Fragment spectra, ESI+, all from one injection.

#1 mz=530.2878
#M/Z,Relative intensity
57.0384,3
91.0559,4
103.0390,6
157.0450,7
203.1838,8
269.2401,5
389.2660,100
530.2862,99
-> The ion is C26H45NO8P+. Class: Glycerophospholipids. (p = 0.97). Retention 80 s.
Peaks:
530.2862 precursor
389.2660 C24H37O4+
103.0390 C4H7O3+

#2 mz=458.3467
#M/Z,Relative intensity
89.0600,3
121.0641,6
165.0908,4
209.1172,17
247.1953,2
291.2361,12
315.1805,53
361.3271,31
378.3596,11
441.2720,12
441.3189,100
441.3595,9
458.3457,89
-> C25H48NO6+; most likely C25H44O6 as [M+NH4]+. No structure assigned. Class: Benzene and substituted derivatives. (p = 0.95). Retention 88 s.
Chance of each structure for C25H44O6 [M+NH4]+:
CCCCCCC(C)(C)c1ccc(OCCOCCOCCOCCOCCO)cc1 (0.50)
CCCCCCCCCc1ccc(OCCOCCOCCOCCOCCO)cc1 (0.06)
CCC(C)CCC(CC)c1ccc(OCCOCCOCCOCCOCCO)cc1 (0.04)
CCCCCC(C)(CC)c1ccc(OCCOCCOCCOCCOCCO)cc1 (0.04)
none of these (0.36)
Peaks:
458.3457 precursor
441.3189 C25H45O6+ (NH3 lost)
315.1805 C16H27O6+
209.1172 C12H17O3+
121.0641 C8H9O+

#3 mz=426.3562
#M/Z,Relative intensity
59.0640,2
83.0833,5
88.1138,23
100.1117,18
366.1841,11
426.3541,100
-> Unassigned. Retention 94 s.

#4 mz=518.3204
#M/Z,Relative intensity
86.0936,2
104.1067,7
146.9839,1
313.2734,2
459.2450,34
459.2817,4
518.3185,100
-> C24H50NO7P, seen as [M+Na]+: LPC 16:0. Belongs to lysophosphatidylcholine. Retention 96 s.
Peaks:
518.3185 precursor
313.2734 C19H37O3+
146.9839 C4H4O4P+
104.1067 C5H14NO+

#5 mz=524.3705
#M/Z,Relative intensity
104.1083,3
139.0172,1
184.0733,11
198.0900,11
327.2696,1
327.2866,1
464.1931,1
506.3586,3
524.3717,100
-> Lipid: LPC 18:0 (C26H54NO7P, [M+H]+). The spectrum gives chain length, not branching or attachment site. Retention 137 s.
Peaks:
524.3717 precursor
506.3586 C26H53NO6P+ (H2O lost)
327.2696 C23H35O+
184.0733 C5H15NO4P+

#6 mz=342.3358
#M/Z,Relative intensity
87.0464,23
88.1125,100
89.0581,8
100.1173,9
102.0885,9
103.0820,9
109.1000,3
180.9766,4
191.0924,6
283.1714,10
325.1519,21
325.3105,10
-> The ion is C21H44NO2+. (p = 0.91). Retention 144 s.
Peaks:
325.3105 C21H41O2+ (NH3 lost)
88.1125 C5H14N+

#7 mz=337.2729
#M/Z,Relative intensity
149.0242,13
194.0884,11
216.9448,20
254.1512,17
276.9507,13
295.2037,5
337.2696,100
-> No annotation. Retention 152 s.

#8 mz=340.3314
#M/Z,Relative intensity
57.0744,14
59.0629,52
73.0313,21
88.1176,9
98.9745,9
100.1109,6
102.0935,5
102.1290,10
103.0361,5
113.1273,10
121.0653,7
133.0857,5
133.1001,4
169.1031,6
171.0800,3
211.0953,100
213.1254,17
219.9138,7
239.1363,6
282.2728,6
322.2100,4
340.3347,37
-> Unknown. Retention 163 s.

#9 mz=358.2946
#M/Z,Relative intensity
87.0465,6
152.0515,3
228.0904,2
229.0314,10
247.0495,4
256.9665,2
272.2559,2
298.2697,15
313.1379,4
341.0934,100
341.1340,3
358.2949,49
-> No annotation. Retention 170 s.

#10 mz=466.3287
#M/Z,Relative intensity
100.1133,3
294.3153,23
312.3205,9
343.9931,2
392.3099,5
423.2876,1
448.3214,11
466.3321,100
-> C23H49NO6P+; most likely C23H48NO6P as [M+H]+. No structure assigned. Class: Glycerophospholipids. (p = 0.96). Retention 170 s.
Peaks:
466.3321 precursor
448.3214 C23H47NO5P+ (H2O lost)
423.2876 C21H44O6P+ (C2H5N lost)
294.3153 C20H40N+

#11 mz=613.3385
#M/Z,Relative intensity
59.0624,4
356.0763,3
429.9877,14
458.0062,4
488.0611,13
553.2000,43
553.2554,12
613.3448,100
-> No confident match or formula. Retention 179 s.

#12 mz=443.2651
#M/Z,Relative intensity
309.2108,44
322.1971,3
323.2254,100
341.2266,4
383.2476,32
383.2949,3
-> Unknown. Retention 189 s.

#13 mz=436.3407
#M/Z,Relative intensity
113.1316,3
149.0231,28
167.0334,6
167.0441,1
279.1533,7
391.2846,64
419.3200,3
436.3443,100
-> C26H46NO4+; most likely C26H42O4 as [M+NH4]+. No structure assigned. Class: Benzene and substituted derivatives. (p = 0.94). Retention 224 s.
Peaks:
436.3443 precursor
391.2846 C24H39O4+ (C2H7N lost)
167.0334 C8H7O4+
149.0231 C8H5O3+
113.1316 C8H17+

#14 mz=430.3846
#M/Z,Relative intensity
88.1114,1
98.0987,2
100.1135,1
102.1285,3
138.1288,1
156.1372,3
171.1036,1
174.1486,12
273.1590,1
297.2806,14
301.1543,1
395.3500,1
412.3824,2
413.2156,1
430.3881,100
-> C25H52NO4+; most likely C25H51NO4 as [M+H]+. No structure assigned. Class: Fatty Acyls. (p = 0.96). Retention 246 s.
Chance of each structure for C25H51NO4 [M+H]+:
CCCCCCCCCCCCCCCC(=O)OC(C)CN(CC(C)O)CC(C)O (in silico) (0.17)
none of these (0.83)
Peaks:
430.3881 precursor
395.3500 C25H47O3+ (H2O + NH3 lost)
297.2806 C19H37O2+
174.1486 C9H20NO2+
102.1285 C6H16N+
88.1114 C5H14N+

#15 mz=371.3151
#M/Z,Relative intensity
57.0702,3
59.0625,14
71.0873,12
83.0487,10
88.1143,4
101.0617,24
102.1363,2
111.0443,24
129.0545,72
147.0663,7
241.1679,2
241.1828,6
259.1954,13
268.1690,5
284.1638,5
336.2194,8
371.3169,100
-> The ion is C22H43O4+. This ion alone may not settle the call. (p = 0.94). Retention 252 s.
Peaks:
371.3169 precursor
129.0545 C6H9O3+
111.0443 C6H7O2+
83.0487 C5H7O+

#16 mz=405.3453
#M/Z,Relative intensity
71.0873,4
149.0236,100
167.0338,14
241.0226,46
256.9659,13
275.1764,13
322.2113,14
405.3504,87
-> No confident match or formula. Retention 260 s.

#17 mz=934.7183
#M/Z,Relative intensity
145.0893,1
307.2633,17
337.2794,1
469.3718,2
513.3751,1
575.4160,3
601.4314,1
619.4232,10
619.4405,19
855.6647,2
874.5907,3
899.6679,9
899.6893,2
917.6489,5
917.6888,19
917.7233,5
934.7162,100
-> Unknown. Retention 262 s.

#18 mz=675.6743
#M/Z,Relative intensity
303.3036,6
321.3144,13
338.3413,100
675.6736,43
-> The ion is C44H87N2O2+. (p = 0.98). Retention 269 s.
Peaks:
675.6736 precursor
338.3413 C22H44NO+
321.3144 C22H41O+
303.3036 C22H39+

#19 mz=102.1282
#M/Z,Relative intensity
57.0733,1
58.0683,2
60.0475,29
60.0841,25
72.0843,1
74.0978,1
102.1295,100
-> Unknown. Retention 290 s.

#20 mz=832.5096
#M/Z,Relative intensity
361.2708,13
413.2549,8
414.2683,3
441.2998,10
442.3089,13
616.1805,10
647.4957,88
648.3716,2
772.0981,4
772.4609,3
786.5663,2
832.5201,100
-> C46H75NO10P+; most likely C46H74NO10P as [M+H]+. No structure assigned. Class: Glycerophospholipids. (p = 0.93). Retention 292 s.
Peaks:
832.5201 precursor
413.2549 C22H37O7+

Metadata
Sample origin: Homo sapiens
Treatment: before acute exercise
Method: QTOF positive mode
Material: subcutaneous adipose tissue
Data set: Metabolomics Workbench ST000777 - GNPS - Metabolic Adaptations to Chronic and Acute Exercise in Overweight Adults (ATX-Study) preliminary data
Tags: Metabolomics Workbench, ST000777, MS analysis
